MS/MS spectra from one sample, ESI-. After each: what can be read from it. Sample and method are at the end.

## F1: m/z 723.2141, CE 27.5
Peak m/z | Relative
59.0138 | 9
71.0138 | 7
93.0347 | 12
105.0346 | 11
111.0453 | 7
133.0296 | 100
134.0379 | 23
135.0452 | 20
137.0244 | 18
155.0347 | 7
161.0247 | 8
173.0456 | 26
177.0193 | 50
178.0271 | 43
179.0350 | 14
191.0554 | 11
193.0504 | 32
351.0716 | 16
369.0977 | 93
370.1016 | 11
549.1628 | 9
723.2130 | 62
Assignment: Likely formula C33H40O18 ([M-H]-, ion C33H39O18-).
Peaks: 723.2130 precursor; 549.1628 C26H29O13-; 369.0977 C20H17O7-; 193.0504 C10H9O4-; 179.0350 C9H7O4-; 178.0271 C9H6O4-•; 177.0193 C9H5O4-; 173.0456 C7H9O5-; 161.0247 C9H5O3-; 155.0347 C7H7O4-; 137.0244 C7H5O3-; 135.0452 C8H7O2-; 134.0379 C8H6O2-•; 133.0296 C8H5O2-; 111.0453 C6H7O2-; 105.0346 C7H5O-; 93.0347 C6H5O-; 71.0138 C3H3O2-; 59.0138 C2H3O2-

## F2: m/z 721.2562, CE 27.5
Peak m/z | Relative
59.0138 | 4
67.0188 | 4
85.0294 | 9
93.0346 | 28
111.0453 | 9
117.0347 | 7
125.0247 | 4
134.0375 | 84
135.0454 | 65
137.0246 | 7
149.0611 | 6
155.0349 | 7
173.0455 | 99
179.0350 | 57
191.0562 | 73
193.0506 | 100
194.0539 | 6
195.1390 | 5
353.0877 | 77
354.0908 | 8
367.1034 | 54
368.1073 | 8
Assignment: Ion C31H45O19-; neutral C31H46O19, RDBE 9; structure open.
Peaks: 367.1034 C17H19O9-; 353.0877 C16H17O9-; 195.1390 C12H19O2-; 193.0506 C10H9O4-; 191.0562 C7H11O6-; 179.0350 C9H7O4-; 173.0455 C7H9O5-; 155.0349 C7H7O4-; 149.0611 C9H9O2-; 137.0246 C7H5O3-; 135.0454 C8H7O2-; 134.0375 C8H6O2-•; 125.0247 C6H5O3-; 117.0347 C8H5O-; 111.0453 C6H7O2-; 93.0346 C6H5O-; 85.0294 C4H5O2-; 67.0188 C4H3O-; 59.0138 C2H3O2-

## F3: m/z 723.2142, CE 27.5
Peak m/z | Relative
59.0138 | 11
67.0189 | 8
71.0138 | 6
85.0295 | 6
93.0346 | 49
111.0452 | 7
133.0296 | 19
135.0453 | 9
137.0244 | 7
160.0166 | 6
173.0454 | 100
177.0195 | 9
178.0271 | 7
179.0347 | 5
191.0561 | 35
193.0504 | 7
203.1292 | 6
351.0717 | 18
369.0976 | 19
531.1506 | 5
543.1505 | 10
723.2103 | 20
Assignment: Likely formula C33H40O18 ([M-H]-, ion C33H39O18-).
Peaks: 723.2103 precursor; 543.1505 C27H27O12-; 531.1506 C26H27O12-; 203.1292 C10H19O4-; 193.0504 C10H9O4-; 191.0561 C7H11O6-; 179.0347 C9H7O4-; 177.0195 C9H5O4-; 173.0454 C7H9O5-; 137.0244 C7H5O3-; 135.0453 C8H7O2-; 133.0296 C8H5O2-; 111.0452 C6H7O2-; 93.0346 C6H5O-; 85.0295 C4H5O2-; 71.0138 C3H3O2-; 67.0189 C4H3O-; 59.0138 C2H3O2-

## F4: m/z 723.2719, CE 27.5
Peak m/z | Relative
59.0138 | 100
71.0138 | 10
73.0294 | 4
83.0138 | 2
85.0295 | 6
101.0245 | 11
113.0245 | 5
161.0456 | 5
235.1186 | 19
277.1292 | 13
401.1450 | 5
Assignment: Ion formula probably C31H47O19-.
Peaks: 401.1450 C18H25O10-; 277.1292 C12H21O7-; 235.1186 C10H19O6-; 161.0456 C6H9O5-; 113.0245 C5H5O3-; 101.0245 C4H5O3-; 85.0295 C4H5O2-; 73.0294 C3H5O2-; 71.0138 C3H3O2-; 59.0138 C2H3O2-

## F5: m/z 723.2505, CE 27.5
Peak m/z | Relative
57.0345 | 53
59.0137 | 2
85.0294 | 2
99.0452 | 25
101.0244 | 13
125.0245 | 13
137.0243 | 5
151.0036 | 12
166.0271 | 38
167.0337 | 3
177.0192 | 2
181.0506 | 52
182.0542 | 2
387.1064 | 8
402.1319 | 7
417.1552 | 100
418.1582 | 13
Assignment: Likely formula C34H44O17 ([M-H]-, ion C34H43O17-).
Possible structures for C34H44O17 [M-H]- (probability): COc1cc(C2OCC3C(c4cc(OC)c(OC5OC(COC(=O)CC(C)(O)CC(=O)O)C(O)C(O)C5O)c(OC)c4)OCC23)cc(OC)c1O 20%; none of these 80%
Peaks: 417.1552 C22H25O8-; 181.0506 C9H9O4-; 166.0271 C8H6O4-•; 137.0243 C7H5O3-; 125.0245 C6H5O3-; 101.0244 C4H5O3-; 99.0452 C5H7O2-; 57.0345 C3H5O-

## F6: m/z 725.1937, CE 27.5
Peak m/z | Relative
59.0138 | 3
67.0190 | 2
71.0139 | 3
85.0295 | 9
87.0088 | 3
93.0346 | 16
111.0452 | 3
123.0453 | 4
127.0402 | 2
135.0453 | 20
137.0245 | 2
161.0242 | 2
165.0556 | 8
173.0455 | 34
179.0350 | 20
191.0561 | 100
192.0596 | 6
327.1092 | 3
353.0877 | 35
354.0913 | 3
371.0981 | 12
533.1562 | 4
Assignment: Ion formula probably C32H37O19-.
Peaks: 371.0981 C16H19O10-; 353.0877 C16H17O9-; 191.0561 C7H11O6-; 179.0350 C9H7O4-; 173.0455 C7H9O5-; 165.0556 C9H9O3-; 135.0453 C8H7O2-; 123.0453 C7H7O2-; 93.0346 C6H5O-; 85.0295 C4H5O2-

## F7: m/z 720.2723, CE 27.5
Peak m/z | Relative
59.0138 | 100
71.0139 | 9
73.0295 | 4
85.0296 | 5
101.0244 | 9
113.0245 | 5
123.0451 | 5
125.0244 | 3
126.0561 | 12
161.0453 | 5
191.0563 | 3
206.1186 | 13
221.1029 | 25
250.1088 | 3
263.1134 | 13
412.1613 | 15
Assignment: Level 4: C31H46NO18-.
Peaks: 412.1613 C19H26NO9-; 263.1134 C11H19O7-; 221.1029 C9H17O6-; 206.1186 C12H16NO2-; 161.0453 C6H9O5-; 126.0561 C6H8NO2-; 123.0451 C7H7O2-; 113.0245 C5H5O3-; 101.0244 C4H5O3-; 85.0296 C4H5O2-; 73.0295 C3H5O2-; 71.0139 C3H3O2-; 59.0138 C2H3O2-

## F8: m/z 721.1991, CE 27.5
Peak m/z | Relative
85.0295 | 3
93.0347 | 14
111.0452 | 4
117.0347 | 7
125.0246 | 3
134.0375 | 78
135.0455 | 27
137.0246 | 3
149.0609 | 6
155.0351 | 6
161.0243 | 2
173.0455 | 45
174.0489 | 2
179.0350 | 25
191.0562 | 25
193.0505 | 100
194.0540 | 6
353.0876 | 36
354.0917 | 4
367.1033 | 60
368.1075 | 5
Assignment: Composition C33H37O18-; not identified further. Likely class: Organooxygen compounds.
Peaks: 367.1033 C17H19O9-; 353.0876 C16H17O9-; 193.0505 C10H9O4-; 191.0562 C7H11O6-; 179.0350 C9H7O4-; 173.0455 C7H9O5-; 155.0351 C7H7O4-; 149.0609 C9H9O2-; 135.0455 C8H7O2-; 134.0375 C8H6O2-•; 117.0347 C8H5O-; 93.0347 C6H5O-

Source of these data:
Organism listed for the study: Zanthoxylum armatum
Acquired on: Q Exactive
Title: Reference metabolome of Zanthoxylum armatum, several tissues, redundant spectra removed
